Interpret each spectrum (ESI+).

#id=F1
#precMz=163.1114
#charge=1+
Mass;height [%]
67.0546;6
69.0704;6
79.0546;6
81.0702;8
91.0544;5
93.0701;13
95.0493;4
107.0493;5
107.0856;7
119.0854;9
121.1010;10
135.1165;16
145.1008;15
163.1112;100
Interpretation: The ion is C11H15O+. Confidence 1.00. It comes off at 505 s.

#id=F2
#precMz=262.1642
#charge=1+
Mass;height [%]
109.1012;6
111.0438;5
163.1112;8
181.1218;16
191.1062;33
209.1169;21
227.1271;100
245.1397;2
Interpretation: The ion is C12H24NO5+. Confidence 1.00. It comes off at 506 s.

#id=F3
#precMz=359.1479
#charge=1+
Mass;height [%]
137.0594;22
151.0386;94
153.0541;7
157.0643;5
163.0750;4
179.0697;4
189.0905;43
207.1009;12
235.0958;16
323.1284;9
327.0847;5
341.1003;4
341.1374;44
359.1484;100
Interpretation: Likely formula C20H22O6 ([M+H]+, ion C20H23O6+). Confidence 0.94. It comes off at 508 s.
Possible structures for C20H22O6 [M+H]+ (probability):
0.04 COc1cc(C(=O)C2COC(c3ccc(O)c(OC)c3)C2C)ccc1O
0.04 COc1cc(CC2COCC2C(=O)c2ccc(O)c(OC)c2)ccc1O
0.03 pinoresinol, COc1cc(C2OCC3C(c4ccc(O)c(OC)c4)OCC23)ccc1O
0.89 something else

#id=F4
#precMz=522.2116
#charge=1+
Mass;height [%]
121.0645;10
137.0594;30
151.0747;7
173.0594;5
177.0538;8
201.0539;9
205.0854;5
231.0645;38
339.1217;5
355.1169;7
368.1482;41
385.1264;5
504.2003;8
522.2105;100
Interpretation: Ion formula probably C29H32NO8+. Confidence 0.76. It comes off at 512 s.

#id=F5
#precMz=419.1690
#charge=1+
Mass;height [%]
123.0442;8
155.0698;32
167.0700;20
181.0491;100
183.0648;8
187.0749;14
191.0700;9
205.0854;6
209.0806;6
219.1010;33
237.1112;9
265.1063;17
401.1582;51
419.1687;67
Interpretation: Likely formula C22H26O8 ([M+H]+, ion C22H27O8+). Confidence 0.91. It comes off at 513 s.
Possible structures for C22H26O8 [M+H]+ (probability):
0.08 syringaresinol, COc1cc(C2OCC3C(c4cc(OC)c(O)c(OC)c4)OCC23)cc(OC)c1O
0.04 COc1cc(C(=O)C2COC(c3cc(OC)c(O)c(OC)c3)C2C)cc(OC)c1O (in silico)
0.88 something else

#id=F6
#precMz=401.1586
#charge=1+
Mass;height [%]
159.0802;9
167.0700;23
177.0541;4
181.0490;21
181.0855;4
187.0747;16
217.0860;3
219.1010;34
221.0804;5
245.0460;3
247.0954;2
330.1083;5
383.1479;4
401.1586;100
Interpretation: The ion is C22H25O7+. Confidence 0.97. It comes off at 514 s.

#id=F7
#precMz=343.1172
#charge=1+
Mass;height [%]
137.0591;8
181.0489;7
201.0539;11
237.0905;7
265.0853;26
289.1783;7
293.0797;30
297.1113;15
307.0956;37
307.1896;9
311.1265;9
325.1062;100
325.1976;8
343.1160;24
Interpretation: The ion is C19H19O6+. Confidence 1.00. It comes off at 519 s.

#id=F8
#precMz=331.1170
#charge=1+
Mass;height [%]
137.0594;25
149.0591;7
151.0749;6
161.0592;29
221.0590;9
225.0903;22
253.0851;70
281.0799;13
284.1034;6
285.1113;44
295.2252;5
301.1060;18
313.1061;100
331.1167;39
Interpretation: Likely formula C18H18O6 ([M+H]+, ion C18H19O6+). Confidence 0.95. It comes off at 523 s.
Possible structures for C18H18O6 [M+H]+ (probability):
0.34 Ficusal, COc1cc(C2Oc3c(OC)cc(C=O)cc3C2CO)ccc1O
0.05 COc1cc(O)cc(C2Oc3c(OC)cc(C=O)cc3C2CO)c1
0.05 3,4-bis(4-hydroxy-3-methoxyphenyl)oxolan-2-one, COc1cc(C2COC(=O)C2c2ccc(O)c(OC)c2)ccc1O
0.56 something else

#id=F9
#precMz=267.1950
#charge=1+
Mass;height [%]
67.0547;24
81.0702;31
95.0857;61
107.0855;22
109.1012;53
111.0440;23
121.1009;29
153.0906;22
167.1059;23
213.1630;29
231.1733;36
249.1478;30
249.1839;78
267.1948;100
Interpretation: The ion is C16H27O3+. Confidence 0.99. It comes off at 527 s.

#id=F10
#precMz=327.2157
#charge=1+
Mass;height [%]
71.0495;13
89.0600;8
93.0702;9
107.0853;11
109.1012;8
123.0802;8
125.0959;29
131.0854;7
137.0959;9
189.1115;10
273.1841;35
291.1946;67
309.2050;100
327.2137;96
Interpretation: Unknown. It comes off at 538 s.

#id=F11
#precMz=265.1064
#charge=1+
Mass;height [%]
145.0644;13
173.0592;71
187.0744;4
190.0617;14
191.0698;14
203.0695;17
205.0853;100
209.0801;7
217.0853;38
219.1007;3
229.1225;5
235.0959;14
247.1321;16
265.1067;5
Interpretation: The ion is C14H17O5+. Confidence 1.00. It comes off at 541 s.

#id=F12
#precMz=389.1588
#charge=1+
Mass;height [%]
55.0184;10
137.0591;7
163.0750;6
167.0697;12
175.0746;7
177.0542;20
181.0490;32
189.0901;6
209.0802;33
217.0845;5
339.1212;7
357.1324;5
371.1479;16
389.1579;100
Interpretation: The ion is C21H25O7+. Class: Furanoid lignans. Confidence 1.00. It comes off at 543 s.

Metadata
Organism: Solanum
Acquired on: Q Exactive Plus
Preparation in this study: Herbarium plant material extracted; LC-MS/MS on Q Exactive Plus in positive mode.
Sample metadata: method: positive mode, Q Exactive Plus; material: herbarium plant specimen
Title: RFA Herbarium Solanum samples 2018
MassIVE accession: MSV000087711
